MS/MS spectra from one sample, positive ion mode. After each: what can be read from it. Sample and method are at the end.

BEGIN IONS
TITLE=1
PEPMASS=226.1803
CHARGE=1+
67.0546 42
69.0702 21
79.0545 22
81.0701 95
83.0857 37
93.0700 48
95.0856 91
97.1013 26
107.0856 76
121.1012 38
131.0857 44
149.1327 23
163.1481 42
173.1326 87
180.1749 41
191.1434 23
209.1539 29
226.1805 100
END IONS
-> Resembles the [M+H-H2O]+ spectrum of Brassylic acid (O=C(O)CCCCCCCCCCCC(=O)O, m/z 227.1642); the precursor differs by +HN -O. Ion formula C13H24NO2+. Reads as O replaced by NH (such as acid to amide). The link is tentative. Eluted at 492 s.
Peak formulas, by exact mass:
- 79.0545 = C6H7+
- 81.0701 = C6H9+
- 83.0857 = C6H11+
- 93.0700 = C7H9+
- 95.0856 = C7H11+
- 97.1013 = C7H13+
- 107.0856 = C8H11+
- 131.0857 = C10H11+
- 149.1327 = C11H17+
- 163.1481 = C12H19+
- 173.1326 = C13H17+
- 180.1749 = C12H22N+
- 191.1434 = C13H19O+
- 209.1539 = C13H21O2+
- 226.1805 = precursor

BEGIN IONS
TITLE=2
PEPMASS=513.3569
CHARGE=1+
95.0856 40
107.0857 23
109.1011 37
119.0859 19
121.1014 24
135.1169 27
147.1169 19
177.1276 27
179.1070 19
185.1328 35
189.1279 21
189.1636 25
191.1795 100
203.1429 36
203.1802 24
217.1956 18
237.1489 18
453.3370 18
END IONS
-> Formula C32H48O5 ([M+H]+), rings plus double bonds: 9. No structure assigned. Eluted at 496 s.
Peak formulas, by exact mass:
- 95.0856 = C7H11+
- 107.0857 = C8H11+
- 109.1011 = C8H13+
- 119.0859 = C9H11+
- 135.1169 = C10H15+
- 147.1169 = C11H15+
- 177.1276 = C12H17O+
- 179.1070 = C11H15O2+
- 185.1328 = C14H17+
- 189.1279 = C13H17O+
- 189.1636 = C14H21+
- 191.1795 = C14H23+
- 203.1429 = C14H19O+
- 203.1802 = C15H23+
- 217.1956 = C16H25+
- 237.1489 = C14H21O3+
- 453.3370 = C30H45O3+

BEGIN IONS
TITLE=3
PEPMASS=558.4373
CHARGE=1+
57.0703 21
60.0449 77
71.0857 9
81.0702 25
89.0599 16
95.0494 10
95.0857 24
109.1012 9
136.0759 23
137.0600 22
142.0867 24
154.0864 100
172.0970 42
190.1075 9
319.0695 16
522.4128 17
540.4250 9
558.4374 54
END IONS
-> Formula only (level 4): C31H59NO7, [M+H]+. Eluted at 508 s.
Peak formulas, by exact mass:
- 57.0703 = C4H9+
- 60.0449 = C2H6NO+
- 71.0857 = C5H11+
- 81.0702 = C6H9+
- 95.0494 = C6H7O+
- 95.0857 = C7H11+
- 109.1012 = C8H13+
- 136.0759 = C8H10NO+
- 137.0600 = C8H9O2+
- 142.0867 = C7H12NO2+
- 154.0864 = C8H12NO2+
- 172.0970 = C8H14NO3+
- 190.1075 = C8H16NO4+
- 540.4250 = C31H58NO6+
- 558.4374 = precursor

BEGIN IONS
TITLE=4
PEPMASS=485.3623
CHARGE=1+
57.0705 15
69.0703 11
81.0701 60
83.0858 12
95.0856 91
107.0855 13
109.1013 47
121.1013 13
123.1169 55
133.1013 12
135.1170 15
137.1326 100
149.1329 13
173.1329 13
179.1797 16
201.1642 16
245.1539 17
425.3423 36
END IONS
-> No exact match. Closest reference: Betulinic Acid, C=C(C)C1CCC2(C(=O)O)CCC3(C)C(CCC4C5(C)CCC(O)C(C)(C)C5CCC43C)C12 ([M+H-H2O]+ 439.3571), shifted by +46.0055 (+CH2O2). That gives C31H49O4+. Treat the relationship as a lead only. Eluted at 494 s.
Peak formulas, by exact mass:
- 57.0705 = C4H9+
- 69.0703 = C5H9+
- 81.0701 = C6H9+
- 83.0858 = C6H11+
- 95.0856 = C7H11+
- 107.0855 = C8H11+
- 109.1013 = C8H13+
- 123.1169 = C9H15+
- 133.1013 = C10H13+
- 135.1170 = C10H15+
- 137.1326 = C10H17+
- 149.1329 = C11H17+
- 173.1329 = C13H17+
- 179.1797 = C13H23+
- 201.1642 = C15H21+
- 245.1539 = C16H21O2+

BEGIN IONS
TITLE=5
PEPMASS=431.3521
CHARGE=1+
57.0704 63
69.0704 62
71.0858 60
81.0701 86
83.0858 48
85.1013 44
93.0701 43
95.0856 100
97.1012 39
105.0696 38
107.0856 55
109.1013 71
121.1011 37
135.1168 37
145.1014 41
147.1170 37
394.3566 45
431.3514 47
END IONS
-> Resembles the [M+H-H2O]+ spectrum of cholestan-6-oxo-3,5-diol (LMST01010126) (CC(C)CCCC(C)C1CCC2C3CC(=O)C4(O)CC(O)CCC4(C)C3CCC12C, m/z 401.3414); the precursor differs by +CH2O. That gives C28H47O3+. Treat the relationship as a lead only. Eluted at 501 s.
Peak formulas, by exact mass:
- 57.0704 = C4H9+
- 69.0704 = C5H9+
- 71.0858 = C5H11+
- 81.0701 = C6H9+
- 83.0858 = C6H11+
- 93.0701 = C7H9+
- 95.0856 = C7H11+
- 97.1012 = C7H13+
- 105.0696 = C8H9+
- 107.0856 = C8H11+
- 109.1013 = C8H13+
- 135.1168 = C10H15+
- 145.1014 = C11H13+
- 147.1170 = C11H15+
- 431.3514 = precursor

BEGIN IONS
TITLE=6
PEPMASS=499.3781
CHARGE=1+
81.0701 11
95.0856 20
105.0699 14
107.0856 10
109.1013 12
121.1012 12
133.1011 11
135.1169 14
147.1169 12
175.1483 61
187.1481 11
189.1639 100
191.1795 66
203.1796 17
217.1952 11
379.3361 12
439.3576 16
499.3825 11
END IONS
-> Ion formula C32H51O4+; adduct and structure open. Estimated probability 1.00. Eluted at 490 s.
Peak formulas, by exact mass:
- 81.0701 = C6H9+
- 95.0856 = C7H11+
- 105.0699 = C8H9+
- 107.0856 = C8H11+
- 109.1013 = C8H13+
- 133.1011 = C10H13+
- 135.1169 = C10H15+
- 147.1169 = C11H15+
- 175.1483 = C13H19+
- 187.1481 = C14H19+
- 189.1639 = C14H21+
- 191.1795 = C14H23+
- 203.1796 = C15H23+
- 217.1952 = C16H25+
- 379.3361 = C28H43+
- 439.3576 = C30H47O2+
- 499.3825 = precursor

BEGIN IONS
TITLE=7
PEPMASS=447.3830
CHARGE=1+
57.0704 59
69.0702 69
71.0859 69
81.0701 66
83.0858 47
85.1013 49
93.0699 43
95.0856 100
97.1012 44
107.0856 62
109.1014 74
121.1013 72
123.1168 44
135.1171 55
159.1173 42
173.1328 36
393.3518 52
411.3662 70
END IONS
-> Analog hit: cholestan-6-oxo-3,5-diol (LMST01010126) | CC(C)CCCC(C)C1CCC2C3CC(=O)C4(O)CC(O)CCC4(C)C3CCC12C | [M+H]+ | delta +28.0313 | +C2H4. Ion C29H51O3+, neutral C29H50O3. The scaffold is a hypothesis. Eluted at 494 s.
Peak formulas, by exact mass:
- 57.0704 = C4H9+
- 69.0702 = C5H9+
- 71.0859 = C5H11+
- 81.0701 = C6H9+
- 83.0858 = C6H11+
- 85.1013 = C6H13+
- 93.0699 = C7H9+
- 95.0856 = C7H11+
- 97.1012 = C7H13+
- 107.0856 = C8H11+
- 109.1014 = C8H13+
- 123.1168 = C9H15+
- 135.1171 = C10H15+
- 159.1173 = C12H15+
- 173.1328 = C13H17+
- 393.3518 = C29H45+

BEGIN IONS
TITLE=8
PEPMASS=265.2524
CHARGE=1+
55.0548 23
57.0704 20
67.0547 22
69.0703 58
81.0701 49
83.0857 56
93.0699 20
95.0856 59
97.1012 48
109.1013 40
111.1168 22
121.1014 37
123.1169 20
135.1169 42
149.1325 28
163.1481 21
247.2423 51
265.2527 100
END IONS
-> C18H34O2, seen as [M+H-H2O]+: FA 18:1. Eluted at 506 s.
Peak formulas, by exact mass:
- 55.0548 = C4H7+
- 57.0704 = C4H9+
- 67.0547 = C5H7+
- 69.0703 = C5H9+
- 81.0701 = C6H9+
- 83.0857 = C6H11+
- 93.0699 = C7H9+
- 95.0856 = C7H11+
- 97.1012 = C7H13+
- 109.1013 = C8H13+
- 111.1168 = C8H15+
- 123.1169 = C9H15+
- 135.1169 = C10H15+
- 149.1325 = C11H17+
- 163.1481 = C12H19+
- 247.2423 = C18H31+
- 265.2527 = precursor

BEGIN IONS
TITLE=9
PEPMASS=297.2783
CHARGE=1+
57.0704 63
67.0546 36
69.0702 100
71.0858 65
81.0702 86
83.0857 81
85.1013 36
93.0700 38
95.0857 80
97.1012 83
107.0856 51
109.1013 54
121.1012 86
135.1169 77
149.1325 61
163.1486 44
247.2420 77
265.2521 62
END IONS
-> Ion formula C19H37O2+; adduct and structure open. Estimated probability 1.00. Eluted at 499 s.
Peak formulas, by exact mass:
- 57.0704 = C4H9+
- 67.0546 = C5H7+
- 69.0702 = C5H9+
- 71.0858 = C5H11+
- 81.0702 = C6H9+
- 83.0857 = C6H11+
- 85.1013 = C6H13+
- 93.0700 = C7H9+
- 95.0857 = C7H11+
- 97.1012 = C7H13+
- 107.0856 = C8H11+
- 109.1013 = C8H13+
- 135.1169 = C10H15+
- 149.1325 = C11H17+
- 163.1486 = C12H19+
- 247.2420 = C18H31+
- 265.2521 = C18H33O+

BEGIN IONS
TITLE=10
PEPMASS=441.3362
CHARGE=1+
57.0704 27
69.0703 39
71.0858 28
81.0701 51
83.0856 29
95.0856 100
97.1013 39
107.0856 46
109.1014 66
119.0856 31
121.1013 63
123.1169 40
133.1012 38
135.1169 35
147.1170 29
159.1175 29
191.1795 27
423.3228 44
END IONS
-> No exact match. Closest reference: enoxolone, CC1(C(=O)O)CCC2(C)CCC3(C)C(=CC(=O)C4C5(C)CCC(O)C(C)(C)C5CCC43C)C2C1 ([M+H-H2O]+ 453.3363), shifted by -12.0000 (-C). Ion formula C29H45O3+. The link is tentative. Eluted at 493 s.
Peak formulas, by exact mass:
- 57.0704 = C4H9+
- 69.0703 = C5H9+
- 71.0858 = C5H11+
- 81.0701 = C6H9+
- 83.0856 = C6H11+
- 95.0856 = C7H11+
- 97.1013 = C7H13+
- 107.0856 = C8H11+
- 109.1014 = C8H13+
- 119.0856 = C9H11+
- 123.1169 = C9H15+
- 133.1012 = C10H13+
- 135.1169 = C10H15+
- 147.1170 = C11H15+
- 159.1175 = C12H15+

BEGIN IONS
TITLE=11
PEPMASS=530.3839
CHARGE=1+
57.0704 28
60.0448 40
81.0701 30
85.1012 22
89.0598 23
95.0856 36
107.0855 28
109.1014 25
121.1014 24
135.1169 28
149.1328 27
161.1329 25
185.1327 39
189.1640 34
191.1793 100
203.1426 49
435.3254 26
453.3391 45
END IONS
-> Ion formula C32H52NO5+; adduct and structure open. Estimated probability 0.98. Eluted at 496 s.
Peak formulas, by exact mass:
- 57.0704 = C4H9+
- 81.0701 = C6H9+
- 85.1012 = C6H13+
- 95.0856 = C7H11+
- 107.0855 = C8H11+
- 109.1014 = C8H13+
- 135.1169 = C10H15+
- 149.1328 = C11H17+
- 161.1329 = C12H17+
- 185.1327 = C14H17+
- 189.1640 = C14H21+
- 191.1793 = C14H23+
- 203.1426 = C14H19O+
- 435.3254 = C30H43O2+

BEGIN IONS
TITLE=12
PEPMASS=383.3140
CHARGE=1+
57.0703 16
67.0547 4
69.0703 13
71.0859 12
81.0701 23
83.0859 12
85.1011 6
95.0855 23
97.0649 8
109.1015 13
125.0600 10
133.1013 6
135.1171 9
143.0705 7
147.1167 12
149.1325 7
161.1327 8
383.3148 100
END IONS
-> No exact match. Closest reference: MG 16:1 ([M+H]+ 329.2686), shifted by +54.0470 (+C4H6). Likely C23H42O4, observed as [M+H]+. The scaffold is a hypothesis. Eluted at 502 s.
Peak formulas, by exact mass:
- 57.0703 = C4H9+
- 67.0547 = C5H7+
- 69.0703 = C5H9+
- 71.0859 = C5H11+
- 81.0701 = C6H9+
- 83.0859 = C6H11+
- 85.1011 = C6H13+
- 95.0855 = C7H11+
- 97.0649 = C6H9O+
- 109.1015 = C8H13+
- 133.1013 = C10H13+
- 135.1171 = C10H15+
- 147.1167 = C11H15+
- 149.1325 = C11H17+
- 161.1327 = C12H17+
- 383.3148 = precursor

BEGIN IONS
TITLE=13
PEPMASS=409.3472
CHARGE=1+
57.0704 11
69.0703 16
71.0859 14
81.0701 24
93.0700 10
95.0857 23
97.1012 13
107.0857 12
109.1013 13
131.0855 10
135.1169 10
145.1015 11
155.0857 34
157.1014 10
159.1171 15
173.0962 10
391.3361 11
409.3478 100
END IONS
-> Tentative composition C29H45O+. Estimated probability 0.77. Eluted at 497 s.
Peak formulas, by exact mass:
- 57.0704 = C4H9+
- 69.0703 = C5H9+
- 71.0859 = C5H11+
- 81.0701 = C6H9+
- 93.0700 = C7H9+
- 95.0857 = C7H11+
- 97.1012 = C7H13+
- 107.0857 = C8H11+
- 109.1013 = C8H13+
- 131.0855 = C10H11+
- 135.1169 = C10H15+
- 145.1015 = C11H13+
- 155.0857 = C12H11+
- 157.1014 = C12H13+
- 159.1171 = C12H15+
- 173.0962 = C12H13O+
- 391.3361 = C29H43+
- 409.3478 = precursor

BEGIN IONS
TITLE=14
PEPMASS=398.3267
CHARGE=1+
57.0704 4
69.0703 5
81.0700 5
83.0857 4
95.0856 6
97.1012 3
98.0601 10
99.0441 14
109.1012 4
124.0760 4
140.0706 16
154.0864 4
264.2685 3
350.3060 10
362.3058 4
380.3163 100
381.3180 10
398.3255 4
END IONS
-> Ion formula C23H44NO4+; adduct and structure open. Estimated probability 0.99. Eluted at 493 s.
Peak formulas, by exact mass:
- 57.0704 = C4H9+
- 69.0703 = C5H9+
- 81.0700 = C6H9+
- 95.0856 = C7H11+
- 98.0601 = C5H8NO+
- 99.0441 = C5H7O2+
- 109.1012 = C8H13+
- 140.0706 = C7H10NO2+
- 350.3060 = C22H40NO2+
- 362.3058 = C23H40NO2+
- 380.3163 = C23H42NO3+
- 398.3255 = precursor

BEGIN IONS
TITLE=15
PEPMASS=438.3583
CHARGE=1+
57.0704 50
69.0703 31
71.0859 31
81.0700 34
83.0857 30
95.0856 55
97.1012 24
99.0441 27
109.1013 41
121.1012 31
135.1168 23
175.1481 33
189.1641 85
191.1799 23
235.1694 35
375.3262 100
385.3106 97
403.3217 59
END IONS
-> Ion C26H48NO4+, likely [M+NH4]+ of C26H44O4; structure open. Estimated probability 0.95. Eluted at 489 s.
Peak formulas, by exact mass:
- 57.0704 = C4H9+
- 69.0703 = C5H9+
- 71.0859 = C5H11+
- 81.0700 = C6H9+
- 83.0857 = C6H11+
- 95.0856 = C7H11+
- 97.1012 = C7H13+
- 99.0441 = C5H7O2+
- 109.1013 = C8H13+
- 135.1168 = C10H15+
- 175.1481 = C13H19+
- 189.1641 = C14H21+
- 191.1799 = C14H23+
- 235.1694 = C15H23O2+
- 375.3262 = C25H43O2+
- 385.3106 = C26H41O2+
- 403.3217 = C26H43O3+

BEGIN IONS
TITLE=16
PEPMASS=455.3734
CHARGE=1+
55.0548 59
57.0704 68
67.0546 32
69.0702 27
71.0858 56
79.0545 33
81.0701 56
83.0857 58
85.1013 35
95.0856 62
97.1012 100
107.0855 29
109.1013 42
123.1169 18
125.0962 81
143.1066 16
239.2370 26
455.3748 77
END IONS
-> Tentative composition C27H51O5+. Estimated probability 0.88. Eluted at 507 s.
Peak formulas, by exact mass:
- 55.0548 = C4H7+
- 57.0704 = C4H9+
- 67.0546 = C5H7+
- 69.0702 = C5H9+
- 71.0858 = C5H11+
- 79.0545 = C6H7+
- 81.0701 = C6H9+
- 83.0857 = C6H11+
- 85.1013 = C6H13+
- 95.0856 = C7H11+
- 97.1012 = C7H13+
- 107.0855 = C8H11+
- 109.1013 = C8H13+
- 123.1169 = C9H15+
- 143.1066 = C8H15O2+
- 239.2370 = C16H31O+
- 455.3748 = precursor

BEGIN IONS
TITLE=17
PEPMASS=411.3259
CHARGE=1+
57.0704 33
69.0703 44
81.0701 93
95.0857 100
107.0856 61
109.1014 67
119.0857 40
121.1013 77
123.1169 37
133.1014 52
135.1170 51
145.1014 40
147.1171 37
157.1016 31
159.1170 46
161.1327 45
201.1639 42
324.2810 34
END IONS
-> Ion formula C28H43O2+; adduct and structure open. Estimated probability 1.00. Eluted at 496 s.
Peak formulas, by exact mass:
- 57.0704 = C4H9+
- 69.0703 = C5H9+
- 81.0701 = C6H9+
- 95.0857 = C7H11+
- 107.0856 = C8H11+
- 109.1014 = C8H13+
- 119.0857 = C9H11+
- 123.1169 = C9H15+
- 133.1014 = C10H13+
- 135.1170 = C10H15+
- 145.1014 = C11H13+
- 147.1171 = C11H15+
- 157.1016 = C12H13+
- 159.1170 = C12H15+
- 161.1327 = C12H17+
- 201.1639 = C15H21+
- 324.2810 = C24H36+•

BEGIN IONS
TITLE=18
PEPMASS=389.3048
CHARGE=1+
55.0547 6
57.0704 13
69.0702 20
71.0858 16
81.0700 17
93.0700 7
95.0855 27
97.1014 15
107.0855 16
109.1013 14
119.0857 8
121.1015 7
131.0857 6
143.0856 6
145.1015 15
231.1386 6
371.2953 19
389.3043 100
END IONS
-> Ion formula C25H41O3+; adduct and structure open. Estimated probability 0.99. Eluted at 495 s.
Peak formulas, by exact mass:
- 55.0547 = C4H7+
- 57.0704 = C4H9+
- 69.0702 = C5H9+
- 71.0858 = C5H11+
- 81.0700 = C6H9+
- 93.0700 = C7H9+
- 95.0855 = C7H11+
- 97.1014 = C7H13+
- 107.0855 = C8H11+
- 109.1013 = C8H13+
- 119.0857 = C9H11+
- 131.0857 = C10H11+
- 143.0856 = C11H11+
- 145.1015 = C11H13+
- 231.1386 = C15H19O2+
- 371.2953 = C25H39O2+
- 389.3043 = precursor

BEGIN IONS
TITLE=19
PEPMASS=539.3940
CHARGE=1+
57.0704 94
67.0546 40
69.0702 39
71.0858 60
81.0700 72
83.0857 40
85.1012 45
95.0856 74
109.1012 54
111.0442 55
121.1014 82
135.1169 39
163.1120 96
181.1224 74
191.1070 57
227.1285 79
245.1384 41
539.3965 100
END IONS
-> Ion formula C31H55O7+; adduct and structure open. Estimated probability 0.93. Eluted at 502 s.
Peak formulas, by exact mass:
- 57.0704 = C4H9+
- 67.0546 = C5H7+
- 69.0702 = C5H9+
- 71.0858 = C5H11+
- 81.0700 = C6H9+
- 83.0857 = C6H11+
- 85.1012 = C6H13+
- 95.0856 = C7H11+
- 109.1012 = C8H13+
- 111.0442 = C6H7O2+
- 135.1169 = C10H15+
- 163.1120 = C11H15O+
- 181.1224 = C11H17O2+
- 191.1070 = C12H15O2+
- 227.1285 = C12H19O4+
- 245.1384 = C12H21O5+
- 539.3965 = precursor

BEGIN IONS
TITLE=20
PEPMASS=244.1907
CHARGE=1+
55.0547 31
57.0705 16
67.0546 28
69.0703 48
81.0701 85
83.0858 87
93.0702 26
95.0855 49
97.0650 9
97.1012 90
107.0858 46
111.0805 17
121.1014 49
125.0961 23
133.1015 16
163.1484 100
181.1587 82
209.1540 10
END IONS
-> Ion formula C13H26NO3+; adduct and structure open. Estimated probability 1.00. Eluted at 498 s.
Peak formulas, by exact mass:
- 55.0547 = C4H7+
- 57.0705 = C4H9+
- 67.0546 = C5H7+
- 69.0703 = C5H9+
- 81.0701 = C6H9+
- 83.0858 = C6H11+
- 93.0702 = C7H9+
- 95.0855 = C7H11+
- 97.0650 = C6H9O+
- 97.1012 = C7H13+
- 107.0858 = C8H11+
- 111.0805 = C7H11O+
- 133.1015 = C10H13+
- 163.1484 = C12H19+
- 181.1587 = C12H21O+
- 209.1540 = C13H21O2+

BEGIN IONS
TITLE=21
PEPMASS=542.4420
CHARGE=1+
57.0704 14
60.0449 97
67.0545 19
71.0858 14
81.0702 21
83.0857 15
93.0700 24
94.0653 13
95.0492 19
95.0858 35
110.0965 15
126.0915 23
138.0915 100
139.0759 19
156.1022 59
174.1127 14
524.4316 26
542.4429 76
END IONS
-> Tentative composition C31H60NO6+. Estimated probability 0.58. Eluted at 504 s.
Peak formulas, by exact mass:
- 57.0704 = C4H9+
- 60.0449 = C2H6NO+
- 67.0545 = C5H7+
- 71.0858 = C5H11+
- 81.0702 = C6H9+
- 83.0857 = C6H11+
- 93.0700 = C7H9+
- 94.0653 = C6H8N+
- 95.0492 = C6H7O+
- 95.0858 = C7H11+
- 110.0965 = C7H12N+
- 126.0915 = C7H12NO+
- 138.0915 = C8H12NO+
- 139.0759 = C8H11O2+
- 156.1022 = C8H14NO2+
- 174.1127 = C8H16NO3+
- 524.4316 = C31H58NO5+
- 542.4429 = precursor

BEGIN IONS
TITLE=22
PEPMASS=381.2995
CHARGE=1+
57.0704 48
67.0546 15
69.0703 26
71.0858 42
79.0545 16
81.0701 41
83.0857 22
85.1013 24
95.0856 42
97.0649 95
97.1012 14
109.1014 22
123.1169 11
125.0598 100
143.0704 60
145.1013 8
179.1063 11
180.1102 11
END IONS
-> Ion formula C23H41O4+; adduct and structure open. Estimated probability 0.99. Eluted at 504 s.
Peak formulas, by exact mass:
- 57.0704 = C4H9+
- 67.0546 = C5H7+
- 69.0703 = C5H9+
- 71.0858 = C5H11+
- 79.0545 = C6H7+
- 81.0701 = C6H9+
- 83.0857 = C6H11+
- 85.1013 = C6H13+
- 95.0856 = C7H11+
- 97.0649 = C6H9O+
- 97.1012 = C7H13+
- 109.1014 = C8H13+
- 123.1169 = C9H15+
- 125.0598 = C7H9O2+
- 143.0704 = C7H11O3+
- 145.1013 = C11H13+
- 179.1063 = C11H15O2+

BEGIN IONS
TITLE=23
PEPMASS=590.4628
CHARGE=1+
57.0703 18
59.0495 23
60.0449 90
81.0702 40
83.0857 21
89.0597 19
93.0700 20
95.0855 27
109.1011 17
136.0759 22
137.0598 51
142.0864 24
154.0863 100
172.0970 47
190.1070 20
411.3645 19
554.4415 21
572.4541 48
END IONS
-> Ion C32H64NO8+, likely [M+H]+ of C32H63NO8; structure open. Estimated probability 0.76. Eluted at 495 s.
Peak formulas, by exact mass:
- 57.0703 = C4H9+
- 59.0495 = C3H7O+
- 60.0449 = C2H6NO+
- 81.0702 = C6H9+
- 83.0857 = C6H11+
- 93.0700 = C7H9+
- 95.0855 = C7H11+
- 109.1011 = C8H13+
- 136.0759 = C8H10NO+
- 137.0598 = C8H9O2+
- 142.0864 = C7H12NO2+
- 154.0863 = C8H12NO2+
- 172.0970 = C8H14NO3+
- 190.1070 = C8H16NO4+
- 554.4415 = C32H60NO6+
- 572.4541 = C32H62NO7+

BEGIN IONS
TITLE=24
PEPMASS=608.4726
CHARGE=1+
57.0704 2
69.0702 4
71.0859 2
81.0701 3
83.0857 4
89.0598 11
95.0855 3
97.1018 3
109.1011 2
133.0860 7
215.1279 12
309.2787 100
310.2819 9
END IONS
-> Ion C32H66NO9+, likely [M+NH4]+ of C32H62O9; structure open. Estimated probability 0.98. Eluted at 500 s.
Structure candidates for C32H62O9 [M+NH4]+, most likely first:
- CCCCCCCCC=CCCCCCCCC(=O)OCCOCCOCCOCCOCCOCCOCCO (in silico): 0.17
- other: 0.83
Peak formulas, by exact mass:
- 69.0702 = C5H9+
- 215.1279 = C11H19O4+
- 309.2787 = C20H37O2+

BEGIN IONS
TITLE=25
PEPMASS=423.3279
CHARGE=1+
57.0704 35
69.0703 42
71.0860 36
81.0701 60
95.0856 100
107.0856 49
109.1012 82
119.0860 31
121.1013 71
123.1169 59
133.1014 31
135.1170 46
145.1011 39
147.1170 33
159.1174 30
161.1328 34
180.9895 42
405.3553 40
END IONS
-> Ion formula C29H43O2+; adduct and structure open. Estimated probability 1.00. Eluted at 490 s.
Peak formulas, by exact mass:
- 57.0704 = C4H9+
- 69.0703 = C5H9+
- 71.0860 = C5H11+
- 81.0701 = C6H9+
- 95.0856 = C7H11+
- 107.0856 = C8H11+
- 109.1012 = C8H13+
- 119.0860 = C9H11+
- 123.1169 = C9H15+
- 133.1014 = C10H13+
- 135.1170 = C10H15+
- 145.1011 = C11H13+
- 147.1170 = C11H15+
- 159.1174 = C12H15+
- 161.1328 = C12H17+

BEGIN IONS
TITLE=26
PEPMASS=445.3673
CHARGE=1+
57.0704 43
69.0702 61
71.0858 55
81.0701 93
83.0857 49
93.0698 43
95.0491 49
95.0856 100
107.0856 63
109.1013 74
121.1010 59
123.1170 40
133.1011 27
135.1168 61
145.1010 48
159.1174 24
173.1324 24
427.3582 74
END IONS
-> Ion formula C29H49O3+; adduct and structure open. Estimated probability 1.00. Eluted at 504 s.
Peak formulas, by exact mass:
- 57.0704 = C4H9+
- 69.0702 = C5H9+
- 71.0858 = C5H11+
- 81.0701 = C6H9+
- 83.0857 = C6H11+
- 93.0698 = C7H9+
- 95.0491 = C6H7O+
- 95.0856 = C7H11+
- 107.0856 = C8H11+
- 109.1013 = C8H13+
- 123.1170 = C9H15+
- 133.1011 = C10H13+
- 135.1168 = C10H15+
- 145.1010 = C11H13+
- 159.1174 = C12H15+
- 173.1324 = C13H17+
- 427.3582 = C29H47O2+

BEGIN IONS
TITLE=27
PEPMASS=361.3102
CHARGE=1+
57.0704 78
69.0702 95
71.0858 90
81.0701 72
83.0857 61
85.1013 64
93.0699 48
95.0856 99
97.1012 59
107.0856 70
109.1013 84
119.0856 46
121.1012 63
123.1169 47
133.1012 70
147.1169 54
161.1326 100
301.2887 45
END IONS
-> Tentative composition C24H41O2+. Estimated probability 0.77. Eluted at 496 s.
Peak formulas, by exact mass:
- 57.0704 = C4H9+
- 69.0702 = C5H9+
- 71.0858 = C5H11+
- 81.0701 = C6H9+
- 83.0857 = C6H11+
- 85.1013 = C6H13+
- 93.0699 = C7H9+
- 95.0856 = C7H11+
- 97.1012 = C7H13+
- 107.0856 = C8H11+
- 109.1013 = C8H13+
- 119.0856 = C9H11+
- 123.1169 = C9H15+
- 133.1012 = C10H13+
- 147.1169 = C11H15+
- 161.1326 = C12H17+
- 301.2887 = C22H37+

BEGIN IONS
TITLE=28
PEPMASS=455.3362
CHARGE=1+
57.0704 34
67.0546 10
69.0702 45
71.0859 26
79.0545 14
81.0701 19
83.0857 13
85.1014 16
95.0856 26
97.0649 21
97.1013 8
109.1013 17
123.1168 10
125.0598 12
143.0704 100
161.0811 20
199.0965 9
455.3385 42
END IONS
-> Best formula C26H46O6 as [M+H]+; not identified further. Eluted at 490 s.
Peak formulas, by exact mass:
- 57.0704 = C4H9+
- 67.0546 = C5H7+
- 69.0702 = C5H9+
- 71.0859 = C5H11+
- 79.0545 = C6H7+
- 81.0701 = C6H9+
- 83.0857 = C6H11+
- 85.1014 = C6H13+
- 95.0856 = C7H11+
- 97.0649 = C6H9O+
- 97.1013 = C7H13+
- 109.1013 = C8H13+
- 123.1168 = C9H15+
- 125.0598 = C7H9O2+
- 143.0704 = C7H11O3+
- 161.0811 = C7H13O4+
- 199.0965 = C10H15O4+
- 455.3385 = precursor

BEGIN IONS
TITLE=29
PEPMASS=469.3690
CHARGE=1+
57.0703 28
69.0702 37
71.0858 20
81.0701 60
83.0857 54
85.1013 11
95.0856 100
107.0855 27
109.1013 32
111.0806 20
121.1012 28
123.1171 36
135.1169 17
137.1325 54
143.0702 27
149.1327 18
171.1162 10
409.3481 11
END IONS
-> Ion formula C31H49O3+; adduct and structure open. Estimated probability 1.00. Eluted at 507 s.
Peak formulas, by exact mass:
- 57.0703 = C4H9+
- 69.0702 = C5H9+
- 71.0858 = C5H11+
- 81.0701 = C6H9+
- 83.0857 = C6H11+
- 85.1013 = C6H13+
- 95.0856 = C7H11+
- 107.0855 = C8H11+
- 109.1013 = C8H13+
- 111.0806 = C7H11O+
- 123.1171 = C9H15+
- 135.1169 = C10H15+
- 137.1325 = C10H17+
- 143.0702 = C7H11O3+
- 149.1327 = C11H17+
- 171.1162 = C13H15+
- 409.3481 = C29H45O+

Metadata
Mass spectrometer: Q Exactive
Run type: blank
Method: C18 RP-UHPLC Q Exactive positive
Data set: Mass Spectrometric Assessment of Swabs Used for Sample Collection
